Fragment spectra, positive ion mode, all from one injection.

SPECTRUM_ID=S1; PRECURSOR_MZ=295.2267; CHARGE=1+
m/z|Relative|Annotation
55.0549|24|C4H7+
57.0706|28|C4H9+
67.0548|42|C5H7+
69.0705|31|C5H9+
79.0547|26|C6H7+
81.0341|21|C5H5O+
81.0704|48|C6H9+
83.0860|24|C6H11+
85.1017|53|C6H13+
93.0704|31|C7H9+
95.0496|32|C6H7O+
95.0859|34|C7H11+
97.1017|20|C7H13+
107.0860|25|C8H11+
109.1015|26|C8H13+
113.0963|46|C7H13O+
133.1014|18|C10H13+
151.1119|22|C10H15O+
165.1274|72|C11H17O+
216.9579|17|
277.2162|84|C18H29O2+
295.2268|100|precursor
Result: C18H31O3+; most likely C18H30O3 as [M+H]+. No structure assigned. Retention time: 660 s.
Possible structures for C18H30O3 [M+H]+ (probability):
  23% 8-(5-hexylfuran-2-yl)octanoic acid, CCCCCCc1ccc(CCCCCCCC(=O)O)o1
  77% other

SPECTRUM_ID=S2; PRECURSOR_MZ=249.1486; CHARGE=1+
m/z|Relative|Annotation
69.0704|7|C5H9+
81.0704|9|C6H9+
93.0704|4|
95.0859|8|C7H11+
113.0236|15|C5H5O3+
121.1014|25|C9H13+
123.0808|6|C8H11O+
137.0593|4|C8H9O2+
137.1325|8|C10H17+
151.0754|7|C9H11O2+
161.0593|6|C10H9O2+
162.0674|5|
175.0755|13|C11H11O2+
179.0703|62|C10H11O3+
185.1326|4|C14H17+
189.0914|5|C12H13O2+
189.1276|5|C13H17O+
193.0860|8|C11H13O3+
203.1436|6|C14H19O+
213.1272|7|C15H17O+
231.1380|100|C15H19O2+
249.1485|40|precursor
Result: C15H21O3+; most likely C15H20O3 as [M+H]+. No structure assigned. Retention time: 665 s.

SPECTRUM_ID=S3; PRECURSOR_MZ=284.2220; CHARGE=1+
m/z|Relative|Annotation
55.0548|15|C4H7+
60.0451|73|C2H6NO+
67.0549|9|C5H7+
69.0705|23|C5H9+
81.0705|16|C6H9+
83.0861|24|C6H11+
86.0970|20|C5H12N+
95.0859|23|C7H11+
97.1016|24|C7H13+
109.1015|25|C8H13+
119.0860|10|C9H11+
123.1169|12|C9H15+
133.1014|12|C10H13+
137.0960|8|C9H13O+
147.1167|8|C11H15+
172.1333|10|C9H18NO2+
189.1638|25|C14H21+
207.1748|18|C14H23O+
224.2008|28|C14H26NO+
242.2115|50|C14H28NO2+
266.2108|10|
284.2220|100|precursor
Result: Composition C16H30NO3+; not identified further. Retention time: 668 s.

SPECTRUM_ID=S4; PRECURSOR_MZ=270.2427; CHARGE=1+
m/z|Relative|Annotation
55.0549|12|C4H7+
57.0706|26|C4H9+
67.0548|11|C5H7+
69.0706|35|C5H9+
79.0547|11|C6H7+
81.0705|33|C6H9+
83.0861|31|C6H11+
85.1017|87|C6H13+
95.0860|37|C7H11+
97.1015|34|C7H13+
107.0856|20|C8H11+
109.1017|24|C8H13+
111.1171|16|C8H15+
113.0964|100|C7H13O+
119.0856|11|C9H11+
123.1168|16|C9H15+
133.1014|16|C10H13+
135.1168|11|C10H15+
217.1951|24|C16H25+
219.1608|11|
225.2210|12|C15H29O+
235.2048|10|
Result: Composition C16H32NO2+; not identified further. Retention time: 670 s.

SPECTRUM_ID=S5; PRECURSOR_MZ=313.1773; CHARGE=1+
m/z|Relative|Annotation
57.0705|16|C4H9+
67.0547|7|C5H7+
69.0703|9|C5H9+
71.0860|9|C5H11+
81.0704|12|C6H9+
83.0858|7|C6H11+
85.1018|19|C6H13+
95.0860|14|C7H11+
113.0965|14|C7H13O+
115.0753|6|C6H11O2+
131.0854|6|C10H11+
147.1170|22|C11H15+
157.1008|7|C12H13+
165.1274|8|C11H17O+
169.1012|14|C13H13+
171.1173|6|C13H15+
173.1326|7|C13H17+
211.1484|18|C16H19+
219.0445|6|
225.1637|15|C17H21+
267.2107|18|
313.1772|100|precursor
Result: Composition C18H26NaO3+; not identified further. Another ion of the same compound would help confirm this. Retention time: 671 s.

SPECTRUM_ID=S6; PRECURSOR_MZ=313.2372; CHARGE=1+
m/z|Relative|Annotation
55.0550|24|C4H7+
57.0343|28|C3H5O+
57.0706|100|C4H9+
67.0548|27|C5H7+
69.0705|25|C5H9+
71.0861|67|C5H11+
81.0704|46|C6H9+
83.0861|31|C6H11+
85.1018|77|C6H13+
91.0546|16|C7H7+
95.0860|74|C7H11+
97.1015|21|C7H13+
109.1017|36|C8H13+
113.0964|38|C7H13O+
119.0855|17|C9H11+
125.0964|33|C8H13O+
133.1013|20|C10H13+
147.1167|27|C11H15+
165.1271|24|C11H17O+
211.1480|17|C16H19+
225.1636|15|C17H21+
267.2109|20|
Result: Composition C18H33O4+; not identified further. Retention time: 673 s.

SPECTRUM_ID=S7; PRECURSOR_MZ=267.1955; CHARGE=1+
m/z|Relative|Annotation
55.0185|23|C3H3O+
55.0549|35|C4H7+
57.0706|23|C4H9+
67.0549|55|C5H7+
69.0704|24|C5H9+
79.0548|30|C6H7+
81.0704|65|C6H9+
83.0860|39|C6H11+
93.0703|40|C7H9+
95.0860|100|C7H11+
97.1015|35|C7H13+
107.0858|32|C8H11+
109.1013|43|C8H13+
111.0808|25|
119.0856|36|C9H11+
121.1017|26|C9H13+
123.0806|59|C8H11O+
125.0961|22|C8H13O+
137.0961|81|C9H13O+
221.1903|32|
249.1854|61|C16H25O2+
267.1947|37|precursor
Result: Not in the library, but it fragments like FA 18:3;O offset by -28.0313 = -C2H4. So [M+H]+ of C16H26O3. Most simply C2H4 fewer (chain two carbons shorter), position undetermined. The formula is firmer than the structure. Retention time: 674 s.

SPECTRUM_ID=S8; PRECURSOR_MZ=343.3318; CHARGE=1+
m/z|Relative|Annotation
57.0706|8|C4H9+
74.0970|100|C4H12N+
95.0860|3|
169.1012|10|
177.1275|4|
225.1635|10|
297.2212|11|
Result: Composition C20H43N2O2+; not identified further. Retention time: 675 s.

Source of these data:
Source: Synechococcus elongatus PCC 6301
Instrument: Q Exactive HF
Preparation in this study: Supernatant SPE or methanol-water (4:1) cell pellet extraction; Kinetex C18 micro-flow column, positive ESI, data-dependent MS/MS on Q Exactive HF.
This injection: extract: solid-phase extraction of supernatant; method: C18 reverse phase, positive ESI, Q Exactive HF; material: culture supernatant (SPE)
Dataset: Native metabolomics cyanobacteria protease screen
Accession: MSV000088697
